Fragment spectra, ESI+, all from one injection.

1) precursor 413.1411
98.0946(20)
120.0661(57) C4H10NO3+
136.0642(1000) C7H8N2O+•
137.0681(70)
162.0430(658) C8H6N2O2+•
163.0388(77) C9H7O3+
168.0764(37)
183.1416(22)
187.0687(21)
193.0741(21)
255.0482(37)
263.0909(32)
281.1018(198)
282.1141(25)
Call: N6-Threonylcarbamoyladenosine, C15H20N6O8, [M+H]+, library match (level 2). SMILES CC(O)C(NC(=O)Nc1ncnc2c1ncn2C1OC(CO)C(O)C1O)C(=O)O. Observed at 2.3 min.

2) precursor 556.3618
120.0833(467)
166.0880(1000) C9H12NO2+
199.1458(192)
201.1633(183) C15H21+
209.1343(201) C16H17+
213.1658(231) C16H21+
227.1423(281) C16H19O+
227.1813(243) C17H23+
319.2379(389)
337.2516(674) C24H33O+
338.2509(222) C23H32NO+
502.3273(401) C30H46O6+•
503.3334(182)
506.3274(227) C32H44NO4+ (loss of CH6O2)
Call: Phe-CA, CC(CCC(=O)NC(Cc1ccccc1)C(=O)O)C1CCC2C3C(O)CC4CC(O)CCC4(C)C3CC(O)C12C or a close isomer (C33H49NO6, [M+H]+). Estimated probability 0.93. Observed at 5.3 min.
Structure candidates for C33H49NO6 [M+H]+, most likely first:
Phe-CA, CC(CCC(=O)NC(Cc1ccccc1)C(=O)O)C1CCC2C3C(O)CC4CC(O)CCC4(C)C3CC(O)C12C (0.10)
Phe-gMCA, CC(CCC(=O)NC(Cc1ccccc1)C(=O)O)C1CCC2C3C(O)C(O)C4CC(O)CCC4(C)C3CCC12C (in silico) (0.03)
not listed (0.87)

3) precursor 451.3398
147.1189(688)
157.0879(494)
159.1192(681)
161.1341(659) C12H17+
163.1493(479) C12H19+
175.1494(591) C13H19+
187.1491(582) C14H19+
189.1625(572)
201.1629(829)
213.1636(480) C16H21+
215.1798(1000) C16H23+
255.2108(467)
397.3085(816)
415.3199(999) C27H43O3+ (loss of 2 H2O)
Call: Level 2: C27H46O5 | [M+H]+ | CC(CCC(O)C(C)C(=O)O)C1CCC2C3C(O)CC4CC(O)CCC4(C)C3CCC12C. Observed at 5.6 min.

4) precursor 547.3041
229.1205(204) C10H17N2O4+
243.1367(148) C11H19N2O4+
293.2245(467) C17H29N2O2+
321.2184(383) C18H29N2O3+
333.2175(268) C19H29N2O3+
339.2306(1000)
340.2360(327)
351.2325(217)
357.2411(122)
369.2418(195)
464.2481(223) C25H38NO5S+ (loss of CH9NO3)
482.2577(378) C25H40NO6S+ (loss of CH7NO2)
483.2547(163) C24H39N2O6S+ (loss of C2H8O2)
494.2579(135) C26H40NO6S+ (loss of 2 H2O + NH3)
Call: Ion C26H47N2O8S+, likely [M+NH4]+ of C26H43NO8S; structure open. This ion alone may not settle the call. Estimated probability 0.90. Observed at 3.2 min.

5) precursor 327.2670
107.0880(115)
145.1036(181)
147.1176(283) C11H15+
148.1236(74)
159.1202(203)
161.1337(226) C12H17+
173.1352(235)
185.1354(84)
187.1486(117) C14H19+
199.1500(109) C15H19+
227.1814(106) C17H23+
255.2110(1000) C19H27+ (loss of C4H8O)
256.2154(224)
309.2556(111)
Call: Composition C23H35O+; not identified further. Likely class: Steroids and steroid derivatives. Estimated probability 1.00. Observed at 5.6 min.
Structure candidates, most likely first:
CC(=O)C(C)C1CCC2C3CC=C4CC(O)CCC4(C)C3CCC12C as [M+H-H2O]+ (0.13)
CC(=O)C(C)C1CCC2C3CCC4CC(O)CCC4(C)C3CC(O)C12C as [M+H-2H2O]+ (in silico) (0.11)
C=C=CC(O)C1CCC2C3CCC4CC(O)CCC4(C)C3CCC12C as [M+H-H2O]+ (0.03)
not listed (0.73)

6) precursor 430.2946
158.0858(450)
185.1361(412)
199.1514(526)
209.1348(1000) C16H17+
211.1502(482) C16H19+
213.1636(507) C16H21+
225.1642(432) C17H21+
227.1447(603) C16H19O+
227.1786(403) C17H23+
241.1988(291)
319.2401(464)
337.2476(854)
338.2500(321)
412.2855(703) C26H38NO3+ (loss of H2O)
Call: Composition C26H40NO4+; not identified further. Estimated probability 1.00. Observed at 4.6 min.

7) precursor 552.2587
148.0063(1000) C4H6NO3S+
391.2148(118)
392.2275(68)
409.2356(254)
410.2383(102)
427.2387(138) C19H39O8S+
486.2267(135)
498.2284(152)
504.2414(85) C25H39NNaO6S+ (loss of CH4O2)
516.1813(74)
516.2417(342)
517.2542(76)
534.2506(329) C26H41NNaO7S+ (loss of H2O)
535.2508(141)
Call: Ion C26H43NNaO8S+, likely [M+Na]+ of C26H43NO8S; structure open. Estimated probability 0.96. Observed at 3.2 min.
Structure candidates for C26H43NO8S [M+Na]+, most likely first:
CC(C=CC(=O)NCCS(=O)(=O)O)C1CCC2C3C(O)C(O)C4CC(O)CCC4(C)C3CC(O)C12C (0.10)
CC(CCC(=O)NCCS(=O)(=O)O)C1CCC2C3C(O)CC4CC(=O)CCC4(CO)C3CC(O)C12C (in silico) (0.04)
not listed (0.86)

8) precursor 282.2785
95.0713(106)
95.0882(133)
96.0926(63)
109.1065(77)
135.1200(118)
156.0744(52)
227.2587(64)
252.2698(654) C17H34N+ (loss of CH2O)
253.2653(130)
254.2823(56)
262.2597(101)
264.2677(558) C18H34N+ (loss of H2O)
265.2629(167)
282.2808(1000) C18H36NO+ (precursor)
Call: Ion C18H36NO+, likely [M+H]+ of C18H35NO; structure open. Estimated probability 0.90. Observed at 5.4 min.

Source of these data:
Source given for the study: animalia
Acquired on: maXis
Preparation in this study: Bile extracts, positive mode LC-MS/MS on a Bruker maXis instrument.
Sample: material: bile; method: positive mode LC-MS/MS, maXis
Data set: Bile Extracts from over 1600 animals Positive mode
